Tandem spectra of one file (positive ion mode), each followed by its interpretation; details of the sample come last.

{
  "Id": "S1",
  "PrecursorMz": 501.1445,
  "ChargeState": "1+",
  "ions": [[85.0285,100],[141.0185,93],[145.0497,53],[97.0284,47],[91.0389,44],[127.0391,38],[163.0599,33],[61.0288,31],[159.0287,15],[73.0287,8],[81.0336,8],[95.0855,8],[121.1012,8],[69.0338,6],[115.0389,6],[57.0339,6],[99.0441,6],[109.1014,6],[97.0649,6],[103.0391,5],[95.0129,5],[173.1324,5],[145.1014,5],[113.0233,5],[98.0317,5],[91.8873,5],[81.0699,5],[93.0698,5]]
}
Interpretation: The ion is C18H29O16+. RT 4.3 min.
Peak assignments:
57.0339: C3H5O+
61.0288: C2H5O2+
69.0338: C4H5O+
73.0287: C3H5O2+
81.0336: C5H5O+
81.0699: C6H9+
85.0285: C4H5O2+
91.0389: C3H7O3+
93.0698: C7H9+
95.0129: C5H3O2+
95.0855: C7H11+
97.0284: C5H5O2+
97.0649: C6H9O+
99.0441: C5H7O2+
103.0391: C4H7O3+
109.1014: C8H13+
113.0233: C5H5O3+
115.0389: C5H7O3+
121.1012: C9H13+
127.0391: C6H7O3+
141.0185: C6H5O4+
145.0497: C6H9O4+
145.1014: C11H13+
159.0287: C6H7O5+
163.0599: C6H11O5+
173.1324: C13H17+

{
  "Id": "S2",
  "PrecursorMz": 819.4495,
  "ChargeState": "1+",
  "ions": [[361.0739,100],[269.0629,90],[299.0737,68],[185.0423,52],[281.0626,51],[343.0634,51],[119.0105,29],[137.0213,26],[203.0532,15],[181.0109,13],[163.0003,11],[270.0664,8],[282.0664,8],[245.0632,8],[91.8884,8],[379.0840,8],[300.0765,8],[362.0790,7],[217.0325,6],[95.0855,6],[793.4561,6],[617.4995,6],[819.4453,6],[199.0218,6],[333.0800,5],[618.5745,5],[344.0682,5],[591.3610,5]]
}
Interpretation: C42H68NaO14+; most likely C42H68O14 as [M+Na]+. No structure assigned. RT 4.3 min.
Structure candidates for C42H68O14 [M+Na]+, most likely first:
0.47 Soyasaponin III, CC1(C)CC(O)C2(C)CCC3(C)C(=CCC4C5(C)CCC(OC6OC(C(=O)O)C(O)C(O)C6OC6OC(CO)C(O)C(O)C6O)C(C)(CO)C5CCC43C)C2C1
0.05 CC1(C)CCC2(CO)C(O)CC3(C)C(=CCC4C5(C)CCC(OC6OC(C(=O)O)C(O)C(O)C6OC6OC(CO)C(O)C(O)C6O)C(C)(C)C5CCC43C)C2C1
0.04 CC1(C)CCC2(C(=O)O)CCC3(C)C(CCC4C5(C)CCCC(C)(OC6OC(C(=O)O)C(O)C(O)C6OC6OC(CO)C(O)C(O)C6O)C5CCC43C)C2(C)C1
0.44 not listed
Peak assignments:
95.0855: C7H11+
119.0105: C5H4NaO2+
137.0213: C5H6NaO3+
163.0003: C6H4NaO4+
181.0109: C6H6NaO5+
185.0423: C6H10NaO5+
199.0218: C6H8NaO6+
203.0532: C6H12NaO6+
217.0325: C6H10NaO7+
245.0632: C8H14NaO7+
269.0629: C10H14NaO7+
281.0626: C11H14NaO7+
299.0737: C11H16NaO8+
333.0800: C11H18NaO10+
343.0634: C12H16NaO10+
361.0739: C12H18NaO11+
379.0840: C12H20NaO12+
591.3610: C26H55O14+
819.4453: C42H68NaO14+ precursor

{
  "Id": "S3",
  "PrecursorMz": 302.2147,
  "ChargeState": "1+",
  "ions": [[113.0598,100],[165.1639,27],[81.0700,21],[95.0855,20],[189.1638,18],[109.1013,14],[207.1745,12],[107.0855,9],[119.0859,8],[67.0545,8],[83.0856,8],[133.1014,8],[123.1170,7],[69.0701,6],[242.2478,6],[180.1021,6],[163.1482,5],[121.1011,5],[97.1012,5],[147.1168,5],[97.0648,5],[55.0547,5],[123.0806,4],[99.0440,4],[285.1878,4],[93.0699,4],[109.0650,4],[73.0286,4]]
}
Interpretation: Level 4: C16H31NO2S | [M+H]+. RT 4.4 min.
Peak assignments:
55.0547: C4H7+
67.0545: C5H7+
69.0701: C5H9+
81.0700: C6H9+
83.0856: C6H11+
95.0855: C7H11+
97.0648: C6H9O+
97.1012: C7H13+
99.0440: C5H7O2+
107.0855: C8H11+
109.1013: C8H13+
113.0598: C6H9O2+
119.0859: C9H11+
121.1011: C9H13+
123.0806: C8H11O+
123.1170: C9H15+
133.1014: C10H13+
147.1168: C11H15+
163.1482: C12H19+
165.1639: C12H21+
189.1638: C14H21+
207.1745: C14H23O+ loss of C2H9NOS
242.2478: C15H32NO+ loss of COS

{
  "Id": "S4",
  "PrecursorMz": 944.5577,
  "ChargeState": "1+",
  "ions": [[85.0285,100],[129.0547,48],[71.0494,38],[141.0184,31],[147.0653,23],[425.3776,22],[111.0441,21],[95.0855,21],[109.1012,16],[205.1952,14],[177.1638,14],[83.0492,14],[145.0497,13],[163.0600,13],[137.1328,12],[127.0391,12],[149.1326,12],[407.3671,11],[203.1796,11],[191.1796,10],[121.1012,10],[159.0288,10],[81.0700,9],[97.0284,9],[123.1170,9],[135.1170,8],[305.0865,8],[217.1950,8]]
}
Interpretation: Level 3: C48H78O17 | [M+NH4]+ | CC1OC(OC2C(OC3C(OC4CCC5(C)C(CCC6(C)C5CC=C5C7CC(C)(C)CC(O)C7(C)CCC56C)C4(C)C)OC(C(=O)O)C(O)C3O)OC(CO)C(O)C2O)C(O)C(O)C1O or isomer. RT 4.4 min.
Peak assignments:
71.0494: C4H7O+
81.0700: C6H9+
83.0492: C5H7O+
85.0285: C4H5O2+
95.0855: C7H11+
97.0284: C5H5O2+
109.1012: C8H13+
111.0441: C6H7O2+
121.1012: C9H13+
123.1170: C9H15+
129.0547: C6H9O3+
135.1170: C10H15+
137.1328: C10H17+
141.0184: C6H5O4+
145.0497: C6H9O4+
147.0653: C6H11O4+
149.1326: C11H17+
159.0288: C6H7O5+
163.0600: C6H11O5+
177.1638: C13H21+
191.1796: C14H23+
203.1796: C15H23+
205.1952: C15H25+
217.1950: C16H25+
305.0865: C12H17O9+
407.3671: C30H47+
425.3776: C30H49O+

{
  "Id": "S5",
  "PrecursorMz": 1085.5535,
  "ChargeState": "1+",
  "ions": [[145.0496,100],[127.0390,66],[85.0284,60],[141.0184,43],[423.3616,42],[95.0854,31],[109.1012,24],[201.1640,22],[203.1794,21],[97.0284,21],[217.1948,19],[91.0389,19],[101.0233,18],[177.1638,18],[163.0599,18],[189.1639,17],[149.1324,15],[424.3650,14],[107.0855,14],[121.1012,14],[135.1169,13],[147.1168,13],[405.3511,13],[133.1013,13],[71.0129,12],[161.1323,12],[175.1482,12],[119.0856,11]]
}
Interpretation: The ion is C54H85O22+. RT 4.4 min.
Peak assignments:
71.0129: C3H3O2+
85.0284: C4H5O2+
91.0389: C3H7O3+
95.0854: C7H11+
97.0284: C5H5O2+
101.0233: C4H5O3+
107.0855: C8H11+
109.1012: C8H13+
119.0856: C9H11+
121.1012: C9H13+
127.0390: C6H7O3+
133.1013: C10H13+
135.1169: C10H15+
141.0184: C6H5O4+
145.0496: C6H9O4+
147.1168: C11H15+
149.1324: C11H17+
161.1323: C12H17+
163.0599: C6H11O5+
175.1482: C13H19+
177.1638: C13H21+
189.1639: C14H21+
201.1640: C15H21+
203.1794: C15H23+
217.1948: C16H25+
405.3511: C30H45+
423.3616: C30H47O+

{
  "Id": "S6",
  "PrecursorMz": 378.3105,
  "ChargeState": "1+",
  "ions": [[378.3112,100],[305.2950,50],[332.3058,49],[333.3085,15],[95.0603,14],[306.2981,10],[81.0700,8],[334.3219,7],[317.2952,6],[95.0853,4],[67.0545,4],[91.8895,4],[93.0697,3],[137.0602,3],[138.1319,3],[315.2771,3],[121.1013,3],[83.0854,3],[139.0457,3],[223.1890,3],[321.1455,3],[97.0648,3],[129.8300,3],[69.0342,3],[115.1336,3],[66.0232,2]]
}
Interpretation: C22H40N3O2+; most likely C22H39N3O2 as [M+H]+. No structure assigned. RT 4.4 min.
Structure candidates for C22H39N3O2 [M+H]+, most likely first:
0.19 CCCCCCCCCCCCCCCC1NC(C(=O)O)Cc2[nH]cnc21 (in silico)
0.81 not listed
Peak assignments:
67.0545: C5H7+
69.0342: C4H5O+
81.0700: C6H9+
83.0854: C6H11+
93.0697: C7H9+
95.0603: C5H7N2+
95.0853: C7H11+
121.1013: C9H13+
137.0602: C8H9O2+
305.2950: C20H37N2+ loss of C2H3NO2
317.2952: C21H37N2+ loss of CH3NO2
332.3058: C21H38N3+ loss of CH2O2
334.3219: C21H40N3+ loss of CO2
378.3112: C22H40N3O2+ precursor

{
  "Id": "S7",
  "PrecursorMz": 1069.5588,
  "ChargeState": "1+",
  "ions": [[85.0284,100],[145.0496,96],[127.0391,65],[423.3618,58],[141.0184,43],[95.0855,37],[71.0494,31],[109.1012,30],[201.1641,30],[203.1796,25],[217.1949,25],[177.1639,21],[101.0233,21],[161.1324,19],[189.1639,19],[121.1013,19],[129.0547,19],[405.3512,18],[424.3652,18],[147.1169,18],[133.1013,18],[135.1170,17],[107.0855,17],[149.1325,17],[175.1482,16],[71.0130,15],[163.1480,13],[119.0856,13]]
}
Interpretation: Soyasaponin bg, CC1=C(O)C(=O)CC(OC2CC(C)(C)CC3C4=CCC5C6(C)CCC(OC7OC(C(=O)O)C(O)C(O)C7OC7OC(CO)C(O)C(O)C7OC7OC(C)C(O)C(O)C7O)C(C)(CO)C6CCC5(C)C4(C)CCC23C)O1 or a close isomer (C54H84O21, [M+H]+). RT 4.5 min.
Structure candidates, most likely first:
0.22 Soyasaponin bg, CC1=C(O)C(=O)CC(OC2CC(C)(C)CC3C4=CCC5C6(C)CCC(OC7OC(C(=O)O)C(O)C(O)C7OC7OC(CO)C(O)C(O)C7OC7OC(C)C(O)C(O)C7O)C(C)(CO)C6CCC5(C)C4(C)CCC23C)O1 as [M+H]+
0.03 Primulic acid, CC1OC(OC2C(OC3CCC4(C)C(CCC5(C)C4CC=C4C6CC(C)(C)CCC6(CO)C(O)CC45C)C3(C)C)OC(C(=O)O)C(OC3OC(COC4OC(CO)C(O)C(O)C4O)C(O)C(O)C3O)C2O)C(O)C(O)C1O as [M+H-2H2O]+
0.75 not listed
Peak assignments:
71.0130: C3H3O2+
71.0494: C4H7O+
85.0284: C4H5O2+
95.0855: C7H11+
101.0233: C4H5O3+
107.0855: C8H11+
109.1012: C8H13+
119.0856: C9H11+
121.1013: C9H13+
127.0391: C6H7O3+
129.0547: C6H9O3+
133.1013: C10H13+
135.1170: C10H15+
141.0184: C6H5O4+
145.0496: C6H9O4+
147.1169: C11H15+
149.1325: C11H17+
161.1324: C12H17+
163.1480: C12H19+
175.1482: C13H19+
177.1639: C13H21+
189.1639: C14H21+
201.1641: C15H21+
203.1796: C15H23+
217.1949: C16H25+
405.3512: C30H45+
423.3618: C30H47O+

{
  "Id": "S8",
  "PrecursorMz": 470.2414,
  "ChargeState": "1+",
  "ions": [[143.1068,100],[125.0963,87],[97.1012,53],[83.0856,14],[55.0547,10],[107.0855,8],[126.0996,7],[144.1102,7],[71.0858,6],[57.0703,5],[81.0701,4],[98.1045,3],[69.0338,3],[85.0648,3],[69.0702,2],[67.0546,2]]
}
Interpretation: C20H40NO9S+; most likely C20H36O9S as [M+NH4]+. No structure assigned. RT 4.5 min.
Peak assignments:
55.0547: C4H7+
57.0703: C4H9+
71.0858: C5H11+
81.0701: C6H9+
83.0856: C6H11+
97.1012: C7H13+
107.0855: C8H11+
125.0963: C8H13O+
143.1068: C8H15O2+

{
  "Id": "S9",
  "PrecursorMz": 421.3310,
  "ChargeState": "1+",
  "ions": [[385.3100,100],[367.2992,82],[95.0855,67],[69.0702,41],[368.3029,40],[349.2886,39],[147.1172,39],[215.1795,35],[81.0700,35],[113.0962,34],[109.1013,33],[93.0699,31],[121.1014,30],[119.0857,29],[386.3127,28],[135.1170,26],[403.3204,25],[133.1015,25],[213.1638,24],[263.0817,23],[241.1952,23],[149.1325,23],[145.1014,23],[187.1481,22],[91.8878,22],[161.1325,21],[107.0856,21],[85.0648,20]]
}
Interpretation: The ion is C26H45O4+. RT 4.5 min.
Peak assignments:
69.0702: C5H9+
81.0700: C6H9+
85.0648: C5H9O+
93.0699: C7H9+
95.0855: C7H11+
107.0856: C8H11+
109.1013: C8H13+
113.0962: C7H13O+
119.0857: C9H11+
121.1014: C9H13+
133.1015: C10H13+
135.1170: C10H15+
145.1014: C11H13+
147.1172: C11H15+
149.1325: C11H17+
161.1325: C12H17+
187.1481: C14H19+
213.1638: C16H21+
215.1795: C16H23+
349.2886: C26H37+ loss of H8O4
367.2992: C26H39O+ loss of 3 H2O
385.3100: C26H41O2+ loss of 2 H2O
403.3204: C26H43O3+ loss of H2O

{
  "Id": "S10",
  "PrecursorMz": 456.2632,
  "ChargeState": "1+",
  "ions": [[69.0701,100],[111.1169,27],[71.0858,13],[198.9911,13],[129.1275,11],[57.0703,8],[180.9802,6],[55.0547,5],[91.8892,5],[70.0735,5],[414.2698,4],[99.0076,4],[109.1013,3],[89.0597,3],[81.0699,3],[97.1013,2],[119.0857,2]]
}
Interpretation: C20H42NO8S+; most likely C20H38O8S as [M+NH4]+. No structure assigned. RT 4.5 min.
Peak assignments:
55.0547: C4H7+
57.0703: C4H9+
69.0701: C5H9+
71.0858: C5H11+
111.1169: C8H15+
129.1275: C8H17O+
180.9802: C4H5O6S+
198.9911: C4H7O7S+

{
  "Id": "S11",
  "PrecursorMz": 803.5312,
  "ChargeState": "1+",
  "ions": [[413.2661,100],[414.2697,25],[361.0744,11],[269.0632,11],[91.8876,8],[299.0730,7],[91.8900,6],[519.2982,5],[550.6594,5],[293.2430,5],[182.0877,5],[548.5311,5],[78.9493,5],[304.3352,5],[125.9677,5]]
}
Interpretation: Unassigned. RT 4.5 min.

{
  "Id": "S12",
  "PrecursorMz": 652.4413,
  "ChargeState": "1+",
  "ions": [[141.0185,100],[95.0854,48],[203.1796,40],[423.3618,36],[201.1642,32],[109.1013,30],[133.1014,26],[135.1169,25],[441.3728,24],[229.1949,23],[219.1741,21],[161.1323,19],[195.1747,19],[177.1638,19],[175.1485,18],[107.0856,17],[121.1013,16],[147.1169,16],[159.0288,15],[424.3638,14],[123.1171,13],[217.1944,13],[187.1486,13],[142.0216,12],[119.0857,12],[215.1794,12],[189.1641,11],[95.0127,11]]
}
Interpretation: C36H62NO9+; most likely C36H58O9 as [M+NH4]+. No structure assigned. RT 4.6 min.
Peak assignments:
95.0127: C5H3O2+
95.0854: C7H11+
107.0856: C8H11+
109.1013: C8H13+
119.0857: C9H11+
121.1013: C9H13+
123.1171: C9H15+
133.1014: C10H13+
135.1169: C10H15+
141.0185: C6H5O4+
147.1169: C11H15+
159.0288: C6H7O5+
161.1323: C12H17+
175.1485: C13H19+
177.1638: C13H21+
187.1486: C14H19+
189.1641: C14H21+
195.1747: C13H23O+
201.1642: C15H21+
203.1796: C15H23+
215.1794: C16H23+
217.1944: C16H25+
219.1741: C15H23O+
229.1949: C17H25+
423.3618: C30H47O+
441.3728: C30H49O2+

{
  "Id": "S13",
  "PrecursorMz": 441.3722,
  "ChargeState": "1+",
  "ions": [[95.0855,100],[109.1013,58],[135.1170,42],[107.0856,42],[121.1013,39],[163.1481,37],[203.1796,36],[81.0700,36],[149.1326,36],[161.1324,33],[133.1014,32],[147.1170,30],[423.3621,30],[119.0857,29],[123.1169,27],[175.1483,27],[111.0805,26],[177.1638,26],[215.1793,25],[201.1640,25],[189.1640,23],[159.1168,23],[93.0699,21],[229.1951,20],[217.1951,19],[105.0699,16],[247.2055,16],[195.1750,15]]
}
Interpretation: The ion is C30H49O2+. Class: Prenol lipids. Co-elutes with S12, which gives this ion as a fragment: possibly formed in the source. RT 4.6 min.
Peak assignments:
81.0700: C6H9+
93.0699: C7H9+
95.0855: C7H11+
105.0699: C8H9+
107.0856: C8H11+
109.1013: C8H13+
111.0805: C7H11O+
119.0857: C9H11+
121.1013: C9H13+
123.1169: C9H15+
133.1014: C10H13+
135.1170: C10H15+
147.1170: C11H15+
149.1326: C11H17+
159.1168: C12H15+
161.1324: C12H17+
163.1481: C12H19+
175.1483: C13H19+
177.1638: C13H21+
189.1640: C14H21+
195.1750: C13H23O+
201.1640: C15H21+
203.1796: C15H23+
215.1793: C16H23+
217.1951: C16H25+
229.1951: C17H25+
247.2055: C17H27O+
423.3621: C30H47O+ loss of H2O

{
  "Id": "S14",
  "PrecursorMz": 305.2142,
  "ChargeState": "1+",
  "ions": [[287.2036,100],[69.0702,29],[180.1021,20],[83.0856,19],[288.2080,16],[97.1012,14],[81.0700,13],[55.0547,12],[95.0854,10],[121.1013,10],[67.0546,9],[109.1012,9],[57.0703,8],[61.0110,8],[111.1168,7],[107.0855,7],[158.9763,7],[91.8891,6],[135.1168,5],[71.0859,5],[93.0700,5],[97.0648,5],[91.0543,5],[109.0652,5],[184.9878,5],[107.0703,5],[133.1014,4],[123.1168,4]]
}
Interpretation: C16H33O3S+; most likely C16H32O3S as [M+H]+. No structure assigned. RT 4.7 min.
Peak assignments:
55.0547: C4H7+
57.0703: C4H9+
61.0110: C2H5S+
67.0546: C5H7+
69.0702: C5H9+
71.0859: C5H11+
81.0700: C6H9+
83.0856: C6H11+
91.0543: C7H7+
93.0700: C7H9+
95.0854: C7H11+
97.0648: C6H9O+
97.1012: C7H13+
107.0703: C4H11O3+
107.0855: C8H11+
109.0652: C7H9O+
109.1012: C8H13+
111.1168: C8H15+
121.1013: C9H13+
123.1168: C9H15+
133.1014: C10H13+
135.1168: C10H15+
287.2036: C16H31O2S+ loss of H2O

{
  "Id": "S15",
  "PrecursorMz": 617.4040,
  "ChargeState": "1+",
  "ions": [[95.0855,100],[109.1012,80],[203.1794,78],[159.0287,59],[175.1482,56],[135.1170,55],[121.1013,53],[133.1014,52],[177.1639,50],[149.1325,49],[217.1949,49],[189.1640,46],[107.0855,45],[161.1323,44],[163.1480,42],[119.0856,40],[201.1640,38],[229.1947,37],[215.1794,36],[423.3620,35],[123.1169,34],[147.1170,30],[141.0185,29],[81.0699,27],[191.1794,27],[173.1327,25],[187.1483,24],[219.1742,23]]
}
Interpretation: The ion is C36H57O8+. RT 4.7 min.
Structure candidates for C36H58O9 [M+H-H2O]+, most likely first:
0.22 soyasapogenol B 3-O-beta-glucuronide, CC1(C)CC(O)C2(C)CCC3(C)C(=CCC4C5(C)CCC(OC6OC(C(=O)O)C(O)C(O)C6O)C(C)(CO)C5CCC43C)C2C1
0.78 not listed
Peak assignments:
81.0699: C6H9+
95.0855: C7H11+
107.0855: C8H11+
109.1012: C8H13+
119.0856: C9H11+
121.1013: C9H13+
123.1169: C9H15+
133.1014: C10H13+
135.1170: C10H15+
141.0185: C6H5O4+
147.1170: C11H15+
149.1325: C11H17+
159.0287: C6H7O5+
161.1323: C12H17+
163.1480: C12H19+
173.1327: C13H17+
175.1482: C13H19+
177.1639: C13H21+
187.1483: C14H19+
189.1640: C14H21+
191.1794: C14H23+
201.1640: C15H21+
203.1794: C15H23+
215.1794: C16H23+
217.1949: C16H25+
219.1742: C15H23O+
229.1947: C17H25+
423.3620: C30H47O+

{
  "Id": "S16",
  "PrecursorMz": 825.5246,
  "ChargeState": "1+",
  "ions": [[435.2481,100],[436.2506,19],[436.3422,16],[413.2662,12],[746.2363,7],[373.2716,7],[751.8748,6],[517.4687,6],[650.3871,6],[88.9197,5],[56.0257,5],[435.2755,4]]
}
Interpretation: Unassigned. RT 4.7 min.

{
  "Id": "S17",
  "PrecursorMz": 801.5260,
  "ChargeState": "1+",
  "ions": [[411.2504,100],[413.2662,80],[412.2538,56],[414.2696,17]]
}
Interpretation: Unknown. RT 4.7 min.

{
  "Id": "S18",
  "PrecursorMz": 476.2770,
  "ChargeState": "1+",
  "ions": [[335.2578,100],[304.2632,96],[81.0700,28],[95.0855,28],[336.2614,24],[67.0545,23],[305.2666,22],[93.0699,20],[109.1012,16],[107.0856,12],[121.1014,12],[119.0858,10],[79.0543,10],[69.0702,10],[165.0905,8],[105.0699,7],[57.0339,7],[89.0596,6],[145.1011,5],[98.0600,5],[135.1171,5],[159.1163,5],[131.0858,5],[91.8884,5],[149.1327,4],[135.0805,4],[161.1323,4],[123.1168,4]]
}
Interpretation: Lipid: LPE 18:3 (C23H42NO7P, [M+H]+). RT 4.8 min.
Peak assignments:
57.0339: C3H5O+
67.0545: C5H7+
69.0702: C5H9+
79.0543: C6H7+
81.0700: C6H9+
89.0596: C4H9O2+
93.0699: C7H9+
95.0855: C7H11+
98.0600: C5H8NO+
105.0699: C8H9+
107.0856: C8H11+
109.1012: C8H13+
119.0858: C9H11+
121.1014: C9H13+
131.0858: C10H11+
135.0805: C9H11O+
135.1171: C10H15+
145.1011: C11H13+
149.1327: C11H17+
159.1163: C12H15+
161.1323: C12H17+
165.0905: C10H13O2+
304.2632: C20H34NO+
335.2578: C21H35O3+

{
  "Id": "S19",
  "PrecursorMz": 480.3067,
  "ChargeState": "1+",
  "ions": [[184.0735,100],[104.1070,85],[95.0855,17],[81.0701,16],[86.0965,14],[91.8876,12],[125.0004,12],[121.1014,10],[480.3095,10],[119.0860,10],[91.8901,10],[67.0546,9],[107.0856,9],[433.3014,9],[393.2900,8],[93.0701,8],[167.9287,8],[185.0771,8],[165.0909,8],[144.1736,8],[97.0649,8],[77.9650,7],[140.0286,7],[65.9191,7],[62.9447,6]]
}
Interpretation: Level 3: LPC 15:1 | C23H46NO7P | [M+H]+. RT 4.9 min.
Peak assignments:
67.0546: C5H7+
81.0701: C6H9+
86.0965: C5H12N+
93.0701: C7H9+
95.0855: C7H11+
97.0649: C6H9O+
104.1070: C5H14NO+
107.0856: C8H11+
119.0860: C9H11+
121.1014: C9H13+
125.0004: C2H6O4P+
165.0909: C10H13O2+
184.0735: C5H15NO4P+
480.3095: C23H47NO7P+ precursor

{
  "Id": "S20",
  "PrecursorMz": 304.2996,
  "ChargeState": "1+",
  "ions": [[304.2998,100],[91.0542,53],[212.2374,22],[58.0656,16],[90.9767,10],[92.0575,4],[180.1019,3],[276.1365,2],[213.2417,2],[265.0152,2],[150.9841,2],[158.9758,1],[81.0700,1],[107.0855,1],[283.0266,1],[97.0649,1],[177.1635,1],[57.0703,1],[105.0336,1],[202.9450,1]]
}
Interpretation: Benzododecinium, CCCCCCCCCCCC[N+](C)(C)Cc1ccccc1 or a close isomer (C21H38N, [M]+). Class: Benzene and substituted derivatives. RT 5.0 min.
Structure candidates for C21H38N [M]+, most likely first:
0.93 Benzododecinium, CCCCCCCCCCCC[N+](C)(C)Cc1ccccc1
0.07 not listed
Peak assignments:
58.0656: C3H8N+
91.0542: C7H7+
212.2374: C14H30N+ loss of C7H8
304.2998: C21H38N+ precursor

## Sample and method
Source: Homo sapiens
Acquired on: Q Exactive
Material: stool
Clinical group: schizophrenia
Method: positive mode, Q Exactive
Data set: Schizophrenia and aging study
